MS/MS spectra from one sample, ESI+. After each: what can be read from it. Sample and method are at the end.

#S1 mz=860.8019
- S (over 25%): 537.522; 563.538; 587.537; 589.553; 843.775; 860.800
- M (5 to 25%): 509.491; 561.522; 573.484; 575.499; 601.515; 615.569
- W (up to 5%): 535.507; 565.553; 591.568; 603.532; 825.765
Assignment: Ion C55H106NO5+, likely [M+NH4]+ of C55H102O5; structure open. RT = 644 s.
Peak assignments: 509.491 C33H65O3+; 535.507 C35H67O3+; 537.522 C35H69O3+; 561.522 C37H69O3+; 563.538 C37H71O3+; 565.553 C37H73O3+; 575.499 C37H67O4+; 587.537 C39H71O3+; 589.553 C39H73O3+; 603.532 C39H71O4+; 615.569 C41H75O3+; 843.775 C55H103O5+; 860.800 C55H106NO5+ precursor

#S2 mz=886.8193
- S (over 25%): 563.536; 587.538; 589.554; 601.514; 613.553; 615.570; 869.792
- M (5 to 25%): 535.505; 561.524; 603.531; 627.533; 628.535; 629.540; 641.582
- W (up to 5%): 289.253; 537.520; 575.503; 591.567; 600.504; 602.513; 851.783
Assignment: Best ion formula, uncertain: C57H108NO5+. RT = 644 s.
Peak assignments: 535.505 C35H67O3+; 561.524 C37H69O3+; 563.536 C37H71O3+; 587.538 C39H71O3+; 589.554 C39H73O3+; 601.514 C39H69O4+; 603.531 C39H71O4+; 613.553 C41H73O3+; 615.570 C41H75O3+; 629.540 C40H71NO4+•; 641.582 C43H77O3+; 851.783 C57H103O4+; 869.792 C57H105O5+

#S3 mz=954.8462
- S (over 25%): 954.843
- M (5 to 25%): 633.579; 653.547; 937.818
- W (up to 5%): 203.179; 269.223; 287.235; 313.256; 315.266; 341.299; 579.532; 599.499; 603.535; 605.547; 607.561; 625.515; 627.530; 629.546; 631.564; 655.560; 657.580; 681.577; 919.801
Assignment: Lipid: TG 58:5 (C61H108O6, [M+NH4]+). Only the total of carbons and double bonds is known. RT = 645 s.
Peak assignments: 203.179 C15H23+; 287.235 C20H31O+; 315.266 C22H35O+; 579.532 C37H71O4+; 599.499 C39H67O4+; 603.535 C39H71O4+; 605.547 C39H73O4+; 607.561 C39H75O4+; 625.515 C41H69O4+; 627.530 C41H71O4+; 629.546 C41H73O4+; 631.564 C41H75O4+; 633.579 C41H77O4+; 653.547 C43H73O4+; 655.560 C43H75O4+; 657.580 C43H77O4+; 681.577 C45H77O4+; 937.818 C61H109O6+; 954.843 C61H112NO6+ precursor

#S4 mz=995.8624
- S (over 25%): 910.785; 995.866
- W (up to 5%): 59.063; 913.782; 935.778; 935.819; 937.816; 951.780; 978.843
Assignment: No annotation. RT = 646 s

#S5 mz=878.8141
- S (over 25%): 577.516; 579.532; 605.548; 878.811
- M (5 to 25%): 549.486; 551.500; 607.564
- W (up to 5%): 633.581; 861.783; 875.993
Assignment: triacylglycerol; TG 52:1; C55H104O6; [M+NH4]+. RT = 647 s.
Peak assignments: 549.486 C35H65O4+; 551.500 C35H67O4+; 577.516 C37H69O4+; 579.532 C37H71O4+; 605.548 C39H73O4+; 607.564 C39H75O4+; 633.581 C41H77O4+; 878.811 C55H108NO6+ precursor

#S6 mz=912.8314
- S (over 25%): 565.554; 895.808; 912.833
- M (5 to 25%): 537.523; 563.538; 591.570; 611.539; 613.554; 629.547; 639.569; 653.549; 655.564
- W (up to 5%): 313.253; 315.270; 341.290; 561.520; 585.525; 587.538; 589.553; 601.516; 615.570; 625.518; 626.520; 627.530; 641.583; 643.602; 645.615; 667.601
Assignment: Ion C59H110NO5+, likely [M+NH4]+ of C59H106O5; structure open. Class: Glycerolipids. RT = 652 s.
Peak assignments: 313.253 C22H33O+; 537.523 C35H69O3+; 561.520 C37H69O3+; 563.538 C37H71O3+; 565.554 C37H73O3+; 589.553 C39H73O3+; 591.570 C39H75O3+; 611.539 C41H71O3+; 613.554 C41H73O3+; 615.570 C41H75O3+; 627.530 C41H71O4+; 629.547 C41H73O4+; 639.569 C43H75O3+; 641.583 C43H77O3+; 643.602 C43H79O3+; 655.564 C43H75O4+; 895.808 C59H107O5+; 912.833 C59H110NO5+ precursor

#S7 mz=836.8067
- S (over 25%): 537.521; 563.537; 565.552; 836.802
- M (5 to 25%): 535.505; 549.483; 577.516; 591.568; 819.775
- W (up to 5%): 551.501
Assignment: Best ion formula, uncertain: C53H106NO5+. RT = 655 s.
Peak assignments: 535.505 C35H67O3+; 537.521 C35H69O3+; 563.537 C37H71O3+; 565.552 C37H73O3+; 591.568 C39H75O3+; 819.775 C53H103O5+; 836.802 C53H106NO5+ precursor

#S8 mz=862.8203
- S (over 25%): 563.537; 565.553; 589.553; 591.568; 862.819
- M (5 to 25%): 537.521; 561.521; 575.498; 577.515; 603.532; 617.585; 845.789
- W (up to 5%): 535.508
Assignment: Level 3: C55H104O5 | [M+NH4]+ | TG O-52:2 or isomer. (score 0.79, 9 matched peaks). RT = 656 s.
Peak assignments: 563.537 C37H71O3+; 577.515 C37H69O4+; 589.553 C39H73O3+; 591.568 C39H75O3+; 862.819 C55H108NO5+ precursor

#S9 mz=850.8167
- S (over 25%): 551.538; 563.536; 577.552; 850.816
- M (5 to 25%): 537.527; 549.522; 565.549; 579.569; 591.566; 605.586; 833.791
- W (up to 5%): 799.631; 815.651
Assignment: Best ion formula, uncertain: C54H108NO5+. RT = 659 s.
Peak assignments: 537.527 C35H69O3+; 549.522 C36H69O3+; 551.538 C36H71O3+; 563.536 C37H71O3+; 577.552 C38H73O3+; 579.569 C38H75O3+; 591.566 C39H75O3+; 605.586 C40H77O3+; 833.791 C54H105O5+; 850.816 C54H108NO5+ precursor

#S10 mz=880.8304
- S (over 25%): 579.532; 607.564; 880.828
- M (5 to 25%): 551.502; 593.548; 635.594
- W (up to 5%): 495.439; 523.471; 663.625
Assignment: triacylglycerol; TG 52:0; C55H106O6; [M+NH4]+. RT = 659 s.
Peak assignments: 551.502 C35H67O4+; 579.532 C37H71O4+; 593.548 C38H73O4+; 607.564 C39H75O4+; 635.594 C41H79O4+; 880.828 C55H110NO6+ precursor

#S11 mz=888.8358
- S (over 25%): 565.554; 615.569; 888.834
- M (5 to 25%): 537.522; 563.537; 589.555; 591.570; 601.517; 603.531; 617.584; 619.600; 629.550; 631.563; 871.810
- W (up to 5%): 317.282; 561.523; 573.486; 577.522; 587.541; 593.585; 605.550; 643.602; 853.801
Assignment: Best ion formula, uncertain: C57H110NO5+. RT = 660 s.
Peak assignments: 537.522 C35H69O3+; 563.537 C37H71O3+; 565.554 C37H73O3+; 587.541 C39H71O3+; 589.555 C39H73O3+; 591.570 C39H75O3+; 593.585 C39H77O3+; 603.531 C39H71O4+; 605.550 C39H73O4+; 615.569 C41H75O3+; 617.584 C41H77O3+; 619.600 C41H79O3+; 631.563 C41H75O4+; 643.602 C43H79O3+; 871.810 C57H107O5+; 888.834 C57H110NO5+ precursor

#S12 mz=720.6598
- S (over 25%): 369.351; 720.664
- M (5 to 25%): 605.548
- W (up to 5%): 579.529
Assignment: [M+NH4]+ of CE 22:3, C49H82O2 (rule-based lipid annotation). The chain is known only by its carbons and double bonds. RT = 662 s.
Peak assignments: 369.351 C27H45+; 605.548 C42H71NO+•; 720.664 C49H86NO2+ precursor

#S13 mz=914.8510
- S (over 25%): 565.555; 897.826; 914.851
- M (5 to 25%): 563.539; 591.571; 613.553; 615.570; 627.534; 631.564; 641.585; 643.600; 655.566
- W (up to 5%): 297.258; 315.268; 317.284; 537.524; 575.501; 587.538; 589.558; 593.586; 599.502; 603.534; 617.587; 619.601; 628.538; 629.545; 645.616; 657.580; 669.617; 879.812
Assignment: Best ion formula, uncertain: C59H112NO5+. RT = 662 s.
Peak assignments: 315.268 C22H35O+; 537.524 C35H69O3+; 563.539 C37H71O3+; 565.555 C37H73O3+; 591.571 C39H75O3+; 593.586 C39H77O3+; 603.534 C39H71O4+; 613.553 C41H73O3+; 615.570 C41H75O3+; 617.587 C41H77O3+; 619.601 C41H79O3+; 629.545 C41H73O4+; 631.564 C41H75O4+; 641.585 C43H77O3+; 643.600 C43H79O3+; 645.616 C43H81O3+; 657.580 C43H77O4+; 669.617 C45H81O3+; 897.826 C59H109O5+; 914.851 C59H112NO5+ precursor

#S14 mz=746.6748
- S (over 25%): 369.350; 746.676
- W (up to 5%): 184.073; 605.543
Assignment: Fragments are those of a cholesteryl ester. Mass fits CE 24:4, C51H84O2, as [M+NH4]+. The chain is known only by its carbons and double bonds. RT = 664 s.
Peak assignments: 369.350 C27H45+; 746.676 C51H88NO2+ precursor

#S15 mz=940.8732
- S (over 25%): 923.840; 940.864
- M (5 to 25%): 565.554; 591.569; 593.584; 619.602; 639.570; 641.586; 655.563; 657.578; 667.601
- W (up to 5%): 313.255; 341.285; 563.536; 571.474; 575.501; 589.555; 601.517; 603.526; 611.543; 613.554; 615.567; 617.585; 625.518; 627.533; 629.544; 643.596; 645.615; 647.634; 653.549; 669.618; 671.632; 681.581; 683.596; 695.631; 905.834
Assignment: Best ion formula, uncertain: C61H114NO5+. RT = 665 s.
Peak assignments: 565.554 C37H73O3+; 575.501 C37H67O4+; 589.555 C39H73O3+; 591.569 C39H75O3+; 593.584 C39H77O3+; 601.517 C39H69O4+; 617.585 C41H77O3+; 619.602 C41H79O3+; 639.570 C43H75O3+; 641.586 C43H77O3+; 643.596 C43H79O3+; 645.615 C43H81O3+; 647.634 C43H83O3+; 655.563 C43H75O4+; 657.578 C43H77O4+; 667.601 C45H79O3+; 669.618 C45H81O3+; 671.632 C45H83O3+; 683.596 C45H79O4+; 695.631 C47H83O3+; 923.840 C61H111O5+; 940.864 C61H114NO5+ precursor

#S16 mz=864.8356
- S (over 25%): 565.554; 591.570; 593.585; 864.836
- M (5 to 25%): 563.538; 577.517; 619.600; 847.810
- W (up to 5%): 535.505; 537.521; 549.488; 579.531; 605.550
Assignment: Best ion formula, uncertain: C55H110NO5+. RT = 670 s.
Peak assignments: 537.521 C35H69O3+; 563.538 C37H71O3+; 565.554 C37H73O3+; 591.570 C39H75O3+; 593.585 C39H77O3+; 619.600 C41H79O3+; 847.810 C55H107O5+; 864.836 C55H110NO5+ precursor

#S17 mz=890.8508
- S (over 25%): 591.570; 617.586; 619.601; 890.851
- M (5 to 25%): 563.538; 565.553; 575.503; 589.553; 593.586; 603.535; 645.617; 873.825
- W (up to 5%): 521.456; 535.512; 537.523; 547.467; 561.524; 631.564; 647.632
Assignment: Best ion formula, uncertain: C57H112NO5+. RT = 671 s.
Peak assignments: 537.523 C35H69O3+; 561.524 C37H69O3+; 563.538 C37H71O3+; 565.553 C37H73O3+; 589.553 C39H73O3+; 591.570 C39H75O3+; 593.586 C39H77O3+; 617.586 C41H77O3+; 619.601 C41H79O3+; 645.617 C43H81O3+; 647.632 C43H83O3+; 873.825 C57H109O5+; 890.851 C57H112NO5+ precursor

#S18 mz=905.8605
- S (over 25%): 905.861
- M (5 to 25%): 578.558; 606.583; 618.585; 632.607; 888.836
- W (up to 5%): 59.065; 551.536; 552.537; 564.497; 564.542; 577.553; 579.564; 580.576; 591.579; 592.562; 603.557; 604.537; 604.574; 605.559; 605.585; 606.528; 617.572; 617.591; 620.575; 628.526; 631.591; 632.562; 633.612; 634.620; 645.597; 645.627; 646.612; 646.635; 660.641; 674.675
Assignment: Ion formula C57H113N2O5+; adduct and structure open. This ion alone may not settle the call. RT = 671 s.
Peak assignments: 551.536 C36H71O3+; 552.537 C35H70NO3+; 564.497 C35H66NO4+; 577.553 C38H73O3+; 591.579 C38H75N2O2+; 592.562 C38H74NO3+; 604.537 C39H72O4+•; 605.559 C38H73N2O3+; 605.585 C40H77O3+; 606.528 C37H70N2O4+•; 606.583 C39H76NO3+; 618.585 C40H76NO3+; 631.591 C41H77NO3+•; 645.627 C42H81N2O2+; 646.612 C42H80NO3+; 674.675 C45H88NO2+; 888.836 C57H110NO5+; 905.861 C57H113N2O5+ precursor

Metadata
Source: Homo sapiens
Material: cultured cells
Strain: GSC 8-11
Genotype: ACADM knockdown (shACADM6)
Title: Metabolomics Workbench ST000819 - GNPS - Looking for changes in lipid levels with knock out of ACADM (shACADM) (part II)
